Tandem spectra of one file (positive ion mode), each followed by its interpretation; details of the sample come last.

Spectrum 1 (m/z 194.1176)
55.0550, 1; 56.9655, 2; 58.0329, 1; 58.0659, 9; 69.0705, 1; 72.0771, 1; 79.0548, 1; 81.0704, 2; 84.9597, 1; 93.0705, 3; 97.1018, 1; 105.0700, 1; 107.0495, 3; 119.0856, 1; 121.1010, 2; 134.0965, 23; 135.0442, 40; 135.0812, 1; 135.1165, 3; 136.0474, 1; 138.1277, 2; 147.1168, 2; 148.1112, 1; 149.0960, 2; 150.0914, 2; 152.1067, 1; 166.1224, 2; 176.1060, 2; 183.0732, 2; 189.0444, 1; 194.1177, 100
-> Composition C11H16NO2+; not identified further. Eluted at 3.3 min.
Annotated peaks: 194.1177 C11H16NO2+ precursor | 166.1224 C10H16NO+ (loss of CO) | 150.0914 C9H12NO+ (loss of C2H4O) | 149.0960 C10H13O+ (loss of CH3NO) | 135.1165 C10H15+ (loss of CHNO2) | 135.0442 C8H7O2+ (loss of C3H9N) | 134.0965 C9H12N+ (loss of C2H4O2) | 121.1010 C9H13+ (loss of C2H3NO2) | 107.0495 C7H7O+ (loss of C4H9NO) | 93.0705 C7H9+ | 81.0704 C6H9+ | 58.0659 C3H8N+

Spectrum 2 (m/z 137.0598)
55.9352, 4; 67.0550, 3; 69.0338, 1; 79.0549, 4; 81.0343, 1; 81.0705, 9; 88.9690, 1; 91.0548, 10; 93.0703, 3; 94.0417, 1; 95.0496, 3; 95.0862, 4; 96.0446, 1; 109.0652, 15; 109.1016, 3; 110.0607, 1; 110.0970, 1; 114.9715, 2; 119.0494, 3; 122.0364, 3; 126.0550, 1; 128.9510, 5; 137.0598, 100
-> Composition C8H9O2+; not identified further. Eluted at 3.3 min.
Annotated peaks: 137.0598 C8H9O2+ precursor | 122.0364 C7H6O2+• | 119.0494 C8H7O+ (loss of H2O) | 109.0652 C7H9O+ (loss of CO) | 95.0496 C6H7O+ (loss of C2H2O) | 93.0703 C7H9+ (loss of CO2) | 91.0548 C7H7+ (loss of CH2O2) | 81.0705 C6H9+ (loss of C2O2) | 81.0343 C5H5O+ (loss of C3H4O) | 79.0549 C6H7+ (loss of C2H2O2) | 69.0338 C4H5O+ (loss of C4H4O) | 67.0550 C5H7+ (loss of C3H2O2)

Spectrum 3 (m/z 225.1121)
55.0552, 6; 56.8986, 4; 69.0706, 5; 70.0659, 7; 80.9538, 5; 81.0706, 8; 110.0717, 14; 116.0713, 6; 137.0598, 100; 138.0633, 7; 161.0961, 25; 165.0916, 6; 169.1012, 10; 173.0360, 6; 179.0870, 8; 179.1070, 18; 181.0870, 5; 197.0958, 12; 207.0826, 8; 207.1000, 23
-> Ion C12H17O4+, likely [M+H]+ of C12H16O4; structure open. Eluted at 3.3 min.
Annotated peaks: 181.0870 C10H13O3+ (loss of C2H4O) | 179.1070 C11H15O2+ (loss of CH2O2) | 165.0916 C10H13O2+ (loss of C2H4O2) | 161.0961 C11H13O+ (loss of CH2O2 + H2O) | 137.0598 C8H9O2+ (loss of C4H8O2) | 81.0706 C6H9+ | 69.0706 C5H9+ | 55.0552 C4H7+

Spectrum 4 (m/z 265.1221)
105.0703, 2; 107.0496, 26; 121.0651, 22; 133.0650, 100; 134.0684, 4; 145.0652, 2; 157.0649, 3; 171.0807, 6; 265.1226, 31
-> Composition C18H17O2+; not identified further. Eluted at 3.3 min.
Annotated peaks: 265.1226 C18H17O2+ precursor | 171.0807 C12H11O+ (loss of C6H6O) | 133.0650 C9H9O+ | 121.0651 C8H9O+ | 107.0496 C7H7O+

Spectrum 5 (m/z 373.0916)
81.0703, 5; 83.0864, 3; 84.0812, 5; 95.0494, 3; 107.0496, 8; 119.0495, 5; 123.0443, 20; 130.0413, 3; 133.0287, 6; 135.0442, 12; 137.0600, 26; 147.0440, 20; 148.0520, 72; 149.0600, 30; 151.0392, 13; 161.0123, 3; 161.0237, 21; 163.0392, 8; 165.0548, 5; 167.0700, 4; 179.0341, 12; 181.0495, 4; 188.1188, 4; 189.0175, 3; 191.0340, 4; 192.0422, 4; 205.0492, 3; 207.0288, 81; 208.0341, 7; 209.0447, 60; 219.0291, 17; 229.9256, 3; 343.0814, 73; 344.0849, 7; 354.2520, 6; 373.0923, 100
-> Ion C19H17O8+, likely [M+H]+ of C19H16O8; structure open. Class: Coumarinolignans. Eluted at 3.4 min.
Ranked candidates for C19H16O8 [M+H]+: 0.14 COc1c2c(cc3ccc(=O)oc13)OC(c1ccc(O)c(O)c1)C(CO)O2 | 0.05 COc1cc2ccc(=O)oc2c2c1OC(c1ccc(O)c(O)c1)C(CO)O2 (in silico) | 0.03 COc1cc2ccc(=O)oc2c2c1OC(CO)C(c1ccc(O)c(O)c1)O2 (in silico) | 0.78 other
Annotated peaks: 373.0923 C19H17O8+ precursor | 343.0814 C18H15O7+ (loss of CH2O) | 219.0291 C11H7O5+ | 209.0447 C10H9O5+ | 207.0288 C10H7O5+ | 205.0492 C11H9O4+ | 191.0340 C10H7O4+ | 181.0495 C9H9O4+ | 179.0341 C9H7O4+ | 167.0700 C9H11O3+ | 165.0548 C9H9O3+ | 163.0392 C9H7O3+ | 161.0237 C9H5O3+ | 151.0392 C8H7O3+ | 149.0600 C9H9O2+ | 148.0520 C9H8O2+• | 147.0440 C9H7O2+ | 137.0600 C8H9O2+ | 135.0442 C8H7O2+ | 133.0287 C8H5O2+ | 123.0443 C7H7O2+ | 119.0495 C8H7O+ | 107.0496 C7H7O+ | 95.0494 C6H7O+ | 81.0703 C6H9+

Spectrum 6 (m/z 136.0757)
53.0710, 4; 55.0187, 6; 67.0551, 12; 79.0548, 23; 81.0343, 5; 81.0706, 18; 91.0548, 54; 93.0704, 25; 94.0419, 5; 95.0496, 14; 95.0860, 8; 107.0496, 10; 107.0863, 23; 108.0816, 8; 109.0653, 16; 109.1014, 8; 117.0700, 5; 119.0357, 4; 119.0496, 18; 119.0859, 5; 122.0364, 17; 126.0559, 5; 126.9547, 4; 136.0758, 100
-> Composition C8H10NO+; not identified further. Eluted at 3.4 min.
Annotated peaks: 136.0758 C8H10NO+ precursor | 119.0496 C8H7O+ (loss of NH3) | 109.0653 C7H9O+ (loss of HCN) | 108.0816 C7H10N+ (loss of CO) | 107.0496 C7H7O+ (loss of CH3N) | 95.0496 C6H7O+ (loss of C2H3N) | 93.0704 C7H9+ (loss of HNCO) | 91.0548 C7H7+ (loss of CH3NO) | 81.0706 C6H9+ (loss of C2HNO) | 81.0343 C5H5O+ (loss of C3H5N) | 79.0548 C6H7+ (loss of C2H3NO) | 67.0551 C5H7+ (loss of C3H3NO) | 55.0187 C3H3O+ (loss of C5H7N)

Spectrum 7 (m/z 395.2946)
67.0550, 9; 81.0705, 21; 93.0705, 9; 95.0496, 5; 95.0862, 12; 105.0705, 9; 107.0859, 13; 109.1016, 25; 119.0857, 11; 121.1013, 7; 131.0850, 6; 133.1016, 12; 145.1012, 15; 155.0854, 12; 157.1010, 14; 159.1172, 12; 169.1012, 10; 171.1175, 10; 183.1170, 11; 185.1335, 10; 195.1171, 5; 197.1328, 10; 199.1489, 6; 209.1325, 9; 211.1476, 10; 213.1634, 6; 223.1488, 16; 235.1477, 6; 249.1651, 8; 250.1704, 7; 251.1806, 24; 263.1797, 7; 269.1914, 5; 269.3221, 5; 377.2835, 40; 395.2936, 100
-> Composition C27H39O2+; not identified further. Class: Steroids and steroid derivatives. Eluted at 3.4 min.
Annotated peaks: 395.2936 C27H39O2+ precursor | 377.2835 C27H37O+ (loss of H2O) | 269.1914 C19H25O+ | 263.1797 C20H23+ | 251.1806 C19H23+ | 249.1651 C19H21+ | 235.1477 C18H19+ | 223.1488 C17H19+ | 213.1634 C16H21+ | 211.1476 C16H19+ | 209.1325 C16H17+ | 199.1489 C15H19+ | 197.1328 C15H17+ | 195.1171 C15H15+ | 185.1335 C14H17+ | 183.1170 C14H15+ | 171.1175 C13H15+ | 169.1012 C13H13+ | 159.1172 C12H15+ | 157.1010 C12H13+ | 155.0854 C12H11+ | 145.1012 C11H13+ | 133.1016 C10H13+ | 131.0850 C10H11+ | 121.1013 C9H13+ | 119.0857 C9H11+ | 109.1016 C8H13+ | 107.0859 C8H11+ | 105.0705 C8H9+ | 95.0862 C7H11+ | 95.0496 C6H7O+ | 93.0705 C7H9+ | 81.0705 C6H9+ | 67.0550 C5H7+

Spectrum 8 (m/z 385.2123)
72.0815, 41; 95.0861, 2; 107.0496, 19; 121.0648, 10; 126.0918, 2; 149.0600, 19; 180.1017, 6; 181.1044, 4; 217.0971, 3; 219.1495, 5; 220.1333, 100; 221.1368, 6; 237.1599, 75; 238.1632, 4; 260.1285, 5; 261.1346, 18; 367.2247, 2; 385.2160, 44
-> Composition C22H29N2O4+; not identified further. Eluted at 3.4 min.
Annotated peaks: 385.2160 C22H29N2O4+ precursor | 260.1285 C15H18NO3+ | 237.1599 C13H21N2O2+ | 220.1333 C13H18NO2+ | 219.1495 C13H19N2O+ | 180.1017 C10H14NO2+ | 149.0600 C9H9O2+ | 121.0648 C8H9O+ | 107.0496 C7H7O+ | 72.0815 C4H10N+

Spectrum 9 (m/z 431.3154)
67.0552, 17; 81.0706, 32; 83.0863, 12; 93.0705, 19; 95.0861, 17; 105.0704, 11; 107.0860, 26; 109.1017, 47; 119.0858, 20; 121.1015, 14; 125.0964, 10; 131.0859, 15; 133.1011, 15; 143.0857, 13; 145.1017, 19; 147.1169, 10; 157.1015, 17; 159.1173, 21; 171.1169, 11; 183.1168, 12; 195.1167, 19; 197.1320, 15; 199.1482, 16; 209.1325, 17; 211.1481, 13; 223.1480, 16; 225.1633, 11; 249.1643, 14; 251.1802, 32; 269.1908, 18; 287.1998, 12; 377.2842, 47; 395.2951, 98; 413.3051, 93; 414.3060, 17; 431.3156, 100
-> Composition C27H43O4+; not identified further. Class: Steroids and steroid derivatives. Eluted at 3.4 min.
Annotated peaks: 431.3156 C27H43O4+ precursor | 413.3051 C27H41O3+ (loss of H2O) | 395.2951 C27H39O2+ (loss of 2 H2O) | 377.2842 C27H37O+ (loss of 3 H2O) | 269.1908 C19H25O+ | 225.1633 C17H21+ | 223.1480 C17H19+ | 211.1481 C16H19+ | 209.1325 C16H17+ | 199.1482 C15H19+ | 197.1320 C15H17+ | 195.1167 C15H15+ | 183.1168 C14H15+ | 171.1169 C13H15+ | 159.1173 C12H15+ | 157.1015 C12H13+ | 147.1169 C11H15+ | 145.1017 C11H13+ | 143.0857 C11H11+ | 133.1011 C10H13+ | 131.0859 C10H11+ | 125.0964 C8H13O+ | 121.1015 C9H13+ | 119.0858 C9H11+ | 109.1017 C8H13+ | 107.0860 C8H11+ | 105.0704 C8H9+ | 95.0861 C7H11+ | 93.0705 C7H9+ | 83.0863 C6H11+ | 81.0706 C6H9+ | 67.0552 C5H7+

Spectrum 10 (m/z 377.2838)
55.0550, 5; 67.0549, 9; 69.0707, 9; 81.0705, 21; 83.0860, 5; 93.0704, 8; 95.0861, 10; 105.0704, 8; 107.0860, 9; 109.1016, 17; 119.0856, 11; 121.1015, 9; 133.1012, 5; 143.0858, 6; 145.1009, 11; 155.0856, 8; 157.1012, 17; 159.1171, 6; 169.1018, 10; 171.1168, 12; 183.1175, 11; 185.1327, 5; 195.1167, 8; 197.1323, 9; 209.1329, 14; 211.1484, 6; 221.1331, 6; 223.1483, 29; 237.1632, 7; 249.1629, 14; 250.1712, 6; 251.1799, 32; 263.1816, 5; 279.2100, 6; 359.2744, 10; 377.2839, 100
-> Composition C27H37O+; not identified further. Class: Steroids and steroid derivatives. Eluted at 3.4 min.
Annotated peaks: 377.2839 C27H37O+ precursor | 359.2744 C27H35+ (loss of H2O) | 251.1799 C19H23+ | 250.1712 C19H22+• | 223.1483 C17H19+ | 221.1331 C17H17+ | 211.1484 C16H19+ | 209.1329 C16H17+ | 197.1323 C15H17+ | 195.1167 C15H15+ | 185.1327 C14H17+ | 183.1175 C14H15+ | 171.1168 C13H15+ | 169.1018 C13H13+ | 159.1171 C12H15+ | 157.1012 C12H13+ | 155.0856 C12H11+ | 145.1009 C11H13+ | 143.0858 C11H11+ | 133.1012 C10H13+ | 121.1015 C9H13+ | 119.0856 C9H11+ | 109.1016 C8H13+ | 107.0860 C8H11+ | 105.0704 C8H9+ | 95.0861 C7H11+ | 93.0704 C7H9+ | 83.0860 C6H11+ | 81.0705 C6H9+ | 69.0707 C5H9+ | 67.0549 C5H7+ | 55.0550 C4H7+

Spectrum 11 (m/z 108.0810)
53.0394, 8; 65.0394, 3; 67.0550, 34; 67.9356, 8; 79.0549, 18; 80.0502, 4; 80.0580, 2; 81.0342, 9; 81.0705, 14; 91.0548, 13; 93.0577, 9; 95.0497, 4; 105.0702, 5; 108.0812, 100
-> Composition C7H10N+; not identified further. Eluted at 3.4 min.
Annotated peaks: 108.0812 C7H10N+ precursor | 93.0577 C6H7N+• | 91.0548 C7H7+ (loss of NH3) | 81.0705 C6H9+ (loss of HCN) | 80.0502 C5H6N+ (loss of C2H4) | 79.0549 C6H7+ (loss of CH3N) | 67.0550 C5H7+ (loss of C2H3N) | 65.0394 C5H5+ (loss of C2H5N) | 53.0394 C4H5+ (loss of C3H5N)

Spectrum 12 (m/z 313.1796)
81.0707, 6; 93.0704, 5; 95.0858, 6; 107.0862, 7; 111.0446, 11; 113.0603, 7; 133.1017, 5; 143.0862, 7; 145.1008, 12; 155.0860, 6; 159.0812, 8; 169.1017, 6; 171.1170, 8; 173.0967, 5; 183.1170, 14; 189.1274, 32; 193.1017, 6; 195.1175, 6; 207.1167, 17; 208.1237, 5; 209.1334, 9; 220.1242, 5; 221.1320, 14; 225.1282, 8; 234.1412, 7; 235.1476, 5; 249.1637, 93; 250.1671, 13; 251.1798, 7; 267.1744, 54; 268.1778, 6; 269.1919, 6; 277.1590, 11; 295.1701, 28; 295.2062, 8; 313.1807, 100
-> Composition C20H25O3+; not identified further. Eluted at 3.5 min.
Annotated peaks: 313.1807 C20H25O3+ precursor | 295.1701 C20H23O2+ (loss of H2O) | 277.1590 C20H21O+ (loss of 2 H2O) | 267.1744 C19H23O+ (loss of CH2O2) | 251.1798 C19H23+ (loss of CH2O3) | 249.1637 C19H21+ (loss of CH2O2 + H2O) | 235.1476 C18H19+ (loss of C2H6O3) | 225.1282 C16H17O+ (loss of C4H8O2) | 221.1320 C17H17+ (loss of C3H8O3) | 209.1334 C16H17+ | 207.1167 C16H15+ | 195.1175 C15H15+ | 193.1017 C15H13+ | 189.1274 C13H17O+ | 183.1170 C14H15+ | 173.0967 C12H13O+ | 171.1170 C13H15+ | 169.1017 C13H13+ | 159.0812 C11H11O+ | 155.0860 C12H11+ | 145.1008 C11H13+ | 143.0862 C11H11+ | 133.1017 C10H13+ | 113.0603 C6H9O2+ | 111.0446 C6H7O2+ | 107.0862 C8H11+ | 95.0858 C7H11+ | 93.0704 C7H9+ | 81.0707 C6H9+

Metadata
Source: Rattus norvegicus
MS platform: Q Exactive
Strain: Sprague Dawley
Material: feces
Method: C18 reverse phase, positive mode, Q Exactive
Treatment: prebiotic diet (GOS and polydextrose)
Time: time point 2
Extract: methanol-water methanol-water (1:1)
Latitude and longitude as deposited: 42.06 N, 87.67 W
Dataset: ONR Primary - Stool and Plasma
